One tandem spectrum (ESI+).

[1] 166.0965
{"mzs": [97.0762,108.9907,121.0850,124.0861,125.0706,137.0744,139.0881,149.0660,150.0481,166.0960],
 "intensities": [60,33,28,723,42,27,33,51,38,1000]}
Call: Likely formula C8H11N3O ([M+H]+, ion C8H12N3O+). RT = 512 s.
Assigned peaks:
166.0960 = C8H12N3O+ precursor
125.0706 = C6H9N2O+ (loss of C2H3N)
124.0861 = C6H10N3+ (loss of C2H2O)
97.0762 = C5H9N2+ (loss of C3H3NO)

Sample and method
Source: Homo sapiens
Acquired on: maXis impact HD
Method: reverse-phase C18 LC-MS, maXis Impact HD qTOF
Material: stool (fecal swab)
Extract: 90% ethanol-water
Project: American Gut Phase 1 - Metabolomics
